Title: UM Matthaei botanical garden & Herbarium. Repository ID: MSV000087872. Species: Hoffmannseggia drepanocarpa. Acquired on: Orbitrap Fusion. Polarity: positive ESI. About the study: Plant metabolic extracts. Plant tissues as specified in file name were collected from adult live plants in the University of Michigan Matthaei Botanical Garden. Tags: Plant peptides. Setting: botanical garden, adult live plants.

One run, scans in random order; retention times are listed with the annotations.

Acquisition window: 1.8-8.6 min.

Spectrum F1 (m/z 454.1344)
70.0657:11; 116.0708:100; 153.0188:3; 183.0287:24 C8H7O5+; 336.7632:2; 336.8011:3; 454.1342:29 precursor
Spectrum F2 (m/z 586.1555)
116.0708:9 C5H10NO2+; 139.0388:5 C7H7O3+; 151.0391:8 C8H7O3+; 153.0183:12 C7H5O4+; 163.0390:10 C9H7O3+; 259.0602:2; 283.0595:4; 301.0708:33 C16H13O6+; 319.0812:100 C16H15O7+; 471.0920:24 C23H19O11+ (C5H9NO2 lost)
Spectrum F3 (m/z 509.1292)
85.0290:11 C4H5O2+; 87.0446:2; 97.0287:6 C5H5O2+; 109.0285:3; 127.0390:4 C6H7O3+; 153.0182:2; 303.0496:22 C15H11O7+; 315.0497:100 C16H11O7+ (C7H14O6 lost); 347.0426:2; 347.0760:66 C17H15O8+ (C6H10O5 lost);
406.9880:3
Spectrum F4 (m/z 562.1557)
68.0502:4 C4H6N+; 70.0658:100 C4H8N+; 109.0286:6 C6H5O2+; 114.0552:54 C5H8NO2+; 116.0708:13 C5H10NO2+; 127.0390:5 C6H7O3+; 224.0916:26 C11H14NO4+; 242.1021:27 C11H16NO5+; 260.1128:59 C11H18NO6+; 303.0493:16 C15H11O7+;
526.1357:2; 544.1422:3; 562.1537:7 precursor
Spectrum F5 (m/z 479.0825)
153.0182:100 C7H5O4+; 305.0296:4; 309.0604:22 C14H13O8+ (C7H6O5 lost); 317.0655:23 C16H13O7+ (C5H6O6 lost); 327.0715:3; 479.0797:4 precursor
Spectrum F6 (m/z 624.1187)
153.0182:100 C7H5O4+; 285.0601:3; 305.0291:74 C14H9O8+; 457.0406:10 C21H13O12+ (C5H13NO5 lost); 475.0502:2
Spectrum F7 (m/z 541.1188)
111.0448:2; 139.0393:3; 151.1491:2; 153.0182:100 C7H5O4+; 197.0444:27 C9H9O5+; 201.0742:3; 204.2054:2; 305.0282:10 C14H9O8+; 336.7800:4; 336.8172:4;
349.0575:3; 371.0957:4 C16H19O10+ (C7H6O5 lost); 462.1718:2
Spectrum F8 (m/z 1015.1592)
153.0180:3; 367.0620:2; 473.0692:13 C20H18NaO12+; 501.0641:25 C21H18NaO13+; 519.0744:100 C21H20NaO14+
Spectrum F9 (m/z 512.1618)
85.0290:4 C4H5O2+; 97.0289:7 C5H5O2+; 99.0445:7 C5H7O2+; 109.0287:10 C6H5O2+; 127.0391:34 C6H7O3+; 136.0756:8; 145.0495:10 C6H9O4+; 153.0182:79 C7H5O4+; 165.0546:16 C9H9O3+; 171.0288:24 C7H7O5+;
182.0812:35 C9H12NO3+; 297.0604:16; 315.0709:100 C13H15O9+ (C6H15NO6 lost)
Spectrum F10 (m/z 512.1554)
123.0443:4; 190.0862:5 C11H12NO2+; 191.0702:8 C11H11O3+; 203.0703:7 C12H11O3+; 208.0968:100 C11H14NO3+; 220.0968:14 C12H14NO3+; 325.1071:10 C19H17O5+ (C7H9NO5 lost); 342.1336:17 C19H20NO5+ (C7H6O5 lost); 360.1439:3; 512.1554:16 precursor
Spectrum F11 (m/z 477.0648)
136.0817:1; 153.0182:9 C7H5O4+; 175.0013:2; 280.8509:2; 315.0499:71 C16H11O7+ (C3H7NaO6 lost); 336.7122:2; 336.7475:3; 336.7820:2; 345.0217:22 C14H10NaO9+ (C5H8O4 lost); 415.0638:6 C18H16NaO10+ (CH2O3 lost);
431.0577:9 C18H16NaO11+ (CH2O2 lost); 457.2389:2; 459.0549:12 C19H16NaO12+ (H2O lost); 477.0637:100 precursor
Spectrum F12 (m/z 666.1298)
153.0183:100 C7H5O4+; 305.0291:31 C14H9O8+; 309.0613:11 C14H13O8+; 327.0718:5 C14H15O9+; 457.0408:4 C21H13O12+; 479.0818:6 C21H19O13+ (C7H9NO5 lost)
Spectrum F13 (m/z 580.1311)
69.0341:2; 70.0294:7 C3H4NO+; 74.0244:5 C2H4NO2+; 85.0290:5 C4H5O2+; 88.0398:22 C3H6NO2+; 97.0288:7 C5H5O2+; 109.0284:4; 116.0346:13 C4H6NO3+; 127.0391:8 C6H7O3+; 134.0448:31 C4H8NO4+;
145.0496:24 C6H9O4+; 169.0494:3; 187.0597:4 C8H11O5+; 214.0705:3; 242.0661:4; 260.0766:19 C10H14NO7+; 278.0870:14 C10H16NO8+; 303.0498:100 C15H11O7+; 406.1001:2; 424.1115:3
Spectrum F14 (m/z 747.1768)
79.9418:5; 153.0185:36 C7H5O4+; 325.0709:12 C18H13O6+; 337.0707:34 C19H13O6+; 355.0814:37 C19H15O7+; 375.0826:7; 379.0813:42 C21H15O7+; 391.0812:20 C22H15O7+; 401.0012:7 C14H9O14+; 403.0807:33 C23H15O7+;
409.0945:9; 421.0918:100 C23H17O8+; 439.1029:23 C23H19O9+; 445.0923:14 C25H17O8+; 457.1134:47 C23H21O10+; 475.1242:18 C23H23O11+; 481.1133:15 C25H21O10+; 505.1104:18; 523.1252:49 C27H23O11+; 541.1381:10;
591.1163:9; 609.1223:19 C30H25O14+ (C4H10O5 lost)
Spectrum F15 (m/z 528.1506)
70.0658:3; 139.0390:5 C7H7O3+; 153.0182:10 C7H5O4+; 163.0390:5 C9H7O3+; 165.0547:4 C9H9O3+; 179.0703:7 C10H11O3+; 182.0812:6 C9H12NO3+; 190.0860:5 C11H12NO2+; 191.0704:10 C11H11O3+; 196.0970:5 C10H14NO3+;
203.0702:6 C12H11O3+; 205.0496:5 C11H9O4+; 208.0968:100 C11H14NO3+; 220.0968:7 C12H14NO3+; 322.1059:2; 323.0910:4 C19H15O5+; 340.1183:8 C19H18NO5+ (C7H8O6 lost); 341.1020:18 C19H17O6+ (C7H9NO5 lost); 358.1283:30 C19H20NO6+ (C7H6O5 lost); 376.1392:3;
528.1498:22 precursor
Spectrum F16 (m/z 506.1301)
82.9191:2; 84.0448:2; 96.0448:2; 98.0604:3; 126.0551:23 C6H8NO2+; 138.0549:100 C7H8NO2+; 144.0655:24 C6H10NO3+; 168.0655:52 C8H10NO3+; 186.0761:46 C8H12NO4+; 204.0866:50 C8H14NO5+;
303.0499:25 C15H11O7+; 336.8351:4; 336.8717:3

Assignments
F1 (454.1344): Precursor ion composition C20H24NO11+; no structure assigned. It comes off at 2.5 min.
F2 (586.1555): Ion formula C28H28NO13+; adduct and structure open. It comes off at 3.7 min.
F3 (509.1292): C23H25O13+; most likely C23H24O13 as [M+H]+. No structure assigned. Class: Flavonoids. It comes off at 4.6 min.
F4 (562.1557): Precursor ion composition C26H28NO13+; no structure assigned. It comes off at 4.1 min.
F5 (479.0825): Ion formula C21H19O13+; adduct and structure open. It comes off at 3.7 min.
Structure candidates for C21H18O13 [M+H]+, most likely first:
- 0.10 O=C(OC1CC2(O)CC(OC2=O)C1OC(=O)c1cc(O)c(O)c(O)c1)c1cc(O)c(O)c(O)c1
- 0.10 3,5-Di-O-galloylshikimic acid, O=C(O)C1=CC(OC(=O)c2cc(O)c(O)c(O)c2)C(O)C(OC(=O)c2cc(O)c(O)c(O)c2)C1
- 0.09 O=C(O)C1=CC(O)C(OC(=O)c2cc(O)c(O)c(O)c2)C(OC(=O)c2cc(O)c(O)c(O)c2)C1
- 0.71 not listed
F6 (624.1187): C26H26NO17+; most likely C26H22O17 as [M+NH4]+. No structure assigned. It comes off at 4.4 min.
F7 (541.1188): C23H25O15+; most likely C23H24O15 as [M+H]+. No structure assigned. It comes off at 2.5 min.
F8 (1015.1592): Ion formula C42H40NaO28+; adduct and structure open. It comes off at 2.0 min.
F9 (512.1618): Ion formula C19H30NO15+; adduct and structure open. It comes off at 2.3 min.
F10 (512.1554): C26H26NO10+; most likely C26H25NO10 as [M+H]+. No structure assigned. Class: Flavonoids. It comes off at 3.9 min.
F11 (477.0648): C19H18NaO13+; most likely C19H18O13 as [M+Na]+. No structure assigned. It comes off at 3.3 min.
F12 (666.1298): C28H28NO18+; most likely C28H24O18 as [M+NH4]+. No structure assigned. Class: Depsides and depsidones. It comes off at 3.6 min.
F13 (580.1311): Ion formula C25H26NO15+; adduct and structure open. Class: Flavonoids. It comes off at 4.2 min.
F14 (747.1768): C34H35O19+; most likely C34H34O19 as [M+H]+. No structure assigned. Class: Flavonoids. It comes off at 4.3 min.
Structure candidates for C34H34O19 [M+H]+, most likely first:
- 0.12 O=C(OC1C(c2c(O)c(C3OC(CO)C(O)C(O)C3O)c(O)c3c(=O)cc(-c4ccc(O)cc4)oc23)OC(CO)C(O)C1O)c1cc(O)c(O)c(O)c1 (in silico)
- 0.09 O=C(OC1C(c2c(O)c(C3OC(CO)C(O)C(O)C3O)c3oc(-c4ccc(O)cc4)cc(=O)c3c2O)OC(CO)C(O)C1O)c1cc(O)c(O)c(O)c1 (in silico)
- 0.79 not listed
F15 (528.1506): C26H26NO11+; most likely C26H25NO11 as [M+H]+. No structure assigned. Class: Flavonoids. It comes off at 1.9 min.
Structure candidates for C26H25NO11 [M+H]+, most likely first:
- 0.15 O=C(OC1Cc2c(O)cc(O)c(C3CCCN3)c2OC1c1cc(O)c(O)c(O)c1)c1cc(O)c(O)c(O)c1 (in silico)
- 0.85 not listed
F16 (506.1301): Ion formula C23H24NO12+; adduct and structure open. Class: Flavonoids. It comes off at 4.7 min.
